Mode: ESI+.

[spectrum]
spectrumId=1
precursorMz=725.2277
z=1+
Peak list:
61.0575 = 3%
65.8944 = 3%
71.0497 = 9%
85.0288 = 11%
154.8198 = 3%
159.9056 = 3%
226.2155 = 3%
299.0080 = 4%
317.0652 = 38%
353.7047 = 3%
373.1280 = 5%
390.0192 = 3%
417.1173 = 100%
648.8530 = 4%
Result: Ion C33H41O18+, likely [M+H]+ of C33H40O18; structure open. Retention time: 390 s.
Annotated peaks: 71.0497 = C4H7O+; 85.0288 = C4H5O2+; 317.0652 = C16H13O7+; 373.1280 = C20H21O7+; 417.1173 = C21H21O9+

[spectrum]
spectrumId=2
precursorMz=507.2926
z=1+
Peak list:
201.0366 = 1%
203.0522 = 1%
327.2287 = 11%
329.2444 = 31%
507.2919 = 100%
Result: Ion C26H44NaO8+, likely [M+Na]+ of C26H44O8; structure open. Likely class: Prenol lipids. Retention time: 383 s.
Annotated peaks: 201.0366 = C6H10NaO6+; 327.2287 = C20H32NaO2+; 329.2444 = C20H34NaO2+; 507.2919 = precursor

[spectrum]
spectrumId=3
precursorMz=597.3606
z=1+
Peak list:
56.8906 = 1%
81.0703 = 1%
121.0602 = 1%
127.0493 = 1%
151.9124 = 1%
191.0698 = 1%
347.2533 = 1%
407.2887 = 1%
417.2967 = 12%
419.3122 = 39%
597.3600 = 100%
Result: No confident match or formula. Retention time: 390 s.

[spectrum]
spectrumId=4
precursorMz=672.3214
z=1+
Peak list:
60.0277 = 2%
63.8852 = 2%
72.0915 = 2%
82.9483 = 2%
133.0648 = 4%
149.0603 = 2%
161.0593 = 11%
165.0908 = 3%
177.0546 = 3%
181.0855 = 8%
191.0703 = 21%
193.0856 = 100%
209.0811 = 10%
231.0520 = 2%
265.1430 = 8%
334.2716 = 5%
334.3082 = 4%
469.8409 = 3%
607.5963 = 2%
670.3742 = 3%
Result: Ion C32H50NO14+, likely [M+NH4]+ of C32H46O14; structure open. Retention time: 379 s.
Annotated peaks: 161.0593 = C10H9O2+; 181.0855 = C10H13O3+; 191.0703 = C11H11O3+; 193.0856 = C11H13O3+; 209.0811 = C11H13O4+; 265.1430 = C15H21O4+

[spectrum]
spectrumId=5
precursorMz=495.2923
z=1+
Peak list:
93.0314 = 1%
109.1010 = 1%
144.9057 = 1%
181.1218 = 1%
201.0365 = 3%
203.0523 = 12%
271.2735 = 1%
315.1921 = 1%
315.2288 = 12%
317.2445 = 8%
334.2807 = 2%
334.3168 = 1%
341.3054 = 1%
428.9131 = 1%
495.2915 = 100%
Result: Ion C25H44NaO8+, likely [M+Na]+ of C25H44O8; structure open. Retention time: 402 s.
Annotated peaks: 93.0314 = C4H6NaO+; 109.1010 = C8H13+; 181.1218 = C11H17O2+; 201.0365 = C6H10NaO6+; 203.0523 = C6H12NaO6+; 315.1921 = C18H28NaO3+; 315.2288 = C19H32NaO2+; 317.2445 = C19H34NaO2+; 341.3054 = C21H41O3+; 495.2915 = precursor

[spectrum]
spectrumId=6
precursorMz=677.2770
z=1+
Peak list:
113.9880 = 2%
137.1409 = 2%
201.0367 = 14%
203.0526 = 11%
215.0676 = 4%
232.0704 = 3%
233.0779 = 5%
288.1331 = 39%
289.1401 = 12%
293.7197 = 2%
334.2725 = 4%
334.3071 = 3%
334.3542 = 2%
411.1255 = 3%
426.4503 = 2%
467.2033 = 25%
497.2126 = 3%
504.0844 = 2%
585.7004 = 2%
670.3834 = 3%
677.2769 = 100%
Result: Ion C32H46NaO14+, likely [M+Na]+ of C32H46O14; structure open. Retention time: 388 s.
Annotated peaks: 201.0367 = C6H10NaO6+; 203.0526 = C6H12NaO6+; 215.0676 = C11H12NaO3+; 233.0779 = C11H14NaO4+; 288.1331 = C15H21NaO4+•; 289.1401 = C15H22NaO4+; 411.1255 = C17H24NaO10+; 467.2033 = C25H32NaO7+; 677.2769 = precursor

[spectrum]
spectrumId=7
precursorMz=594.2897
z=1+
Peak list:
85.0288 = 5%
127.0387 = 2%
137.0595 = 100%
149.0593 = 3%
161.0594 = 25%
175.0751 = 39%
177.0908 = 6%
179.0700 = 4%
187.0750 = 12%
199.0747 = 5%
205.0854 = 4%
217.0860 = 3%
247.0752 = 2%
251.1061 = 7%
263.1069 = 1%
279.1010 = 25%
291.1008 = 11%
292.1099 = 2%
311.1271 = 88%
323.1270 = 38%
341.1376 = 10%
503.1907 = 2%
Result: Ion C30H44NO11+, likely [M+NH4]+ of C30H40O11; structure open. Likely class: 2-arylbenzofuran flavonoids. Retention time: 393 s.
Possible structures for C30H40O11 [M+NH4]+ (probability): CCCCOCC=Cc1cc(OC)c2c(c1)C(CO)C(c1ccc(OC3OC(CO)C(O)C(O)C3O)c(OC)c1)O2 (in silico) 12%; none of these 88%
Annotated peaks: 85.0288 = C4H5O2+; 137.0595 = C8H9O2+; 161.0594 = C10H9O2+; 175.0751 = C11H11O2+; 177.0908 = C11H13O2+; 179.0700 = C10H11O3+; 187.0750 = C12H11O2+; 199.0747 = C13H11O2+; 205.0854 = C12H13O3+; 251.1061 = C17H15O2+; 279.1010 = C18H15O3+; 291.1008 = C19H15O3+; 311.1271 = C19H19O4+; 323.1270 = C20H19O4+; 341.1376 = C20H21O5+

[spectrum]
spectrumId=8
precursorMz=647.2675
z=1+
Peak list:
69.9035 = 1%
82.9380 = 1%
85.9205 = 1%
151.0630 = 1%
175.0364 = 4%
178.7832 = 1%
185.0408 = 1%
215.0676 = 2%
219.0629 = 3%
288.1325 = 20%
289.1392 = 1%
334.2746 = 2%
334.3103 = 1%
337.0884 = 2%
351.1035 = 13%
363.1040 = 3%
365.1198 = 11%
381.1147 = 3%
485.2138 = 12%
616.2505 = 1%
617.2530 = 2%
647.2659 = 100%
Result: Ion C31H44NaO13+, likely [M+Na]+ of C31H44O13; structure open. Retention time: 380 s.
Annotated peaks: 175.0364 = C8H8NaO3+; 215.0676 = C11H12NaO3+; 219.0629 = C10H12NaO4+; 288.1325 = C15H21NaO4+•; 337.0884 = C14H18NaO8+; 363.1040 = C16H20NaO8+; 365.1198 = C16H22NaO8+; 381.1147 = C16H22NaO9+; 485.2138 = C25H34NaO8+; 647.2659 = precursor

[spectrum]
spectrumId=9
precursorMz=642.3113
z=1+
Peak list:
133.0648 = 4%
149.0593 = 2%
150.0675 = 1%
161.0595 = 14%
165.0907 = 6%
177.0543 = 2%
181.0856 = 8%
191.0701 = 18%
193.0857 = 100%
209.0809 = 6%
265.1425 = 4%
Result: Ion C31H48NO13+, likely [M+NH4]+ of C31H44O13; structure open. Retention time: 380 s.
Annotated peaks: 161.0595 = C10H9O2+; 165.0907 = C10H13O2+; 181.0856 = C10H13O3+; 191.0701 = C11H11O3+; 193.0857 = C11H13O3+; 209.0809 = C11H13O4+

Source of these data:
Source: Silphium terebinthinaceum
Mass spectrometer: Orbitrap Fusion
Sample: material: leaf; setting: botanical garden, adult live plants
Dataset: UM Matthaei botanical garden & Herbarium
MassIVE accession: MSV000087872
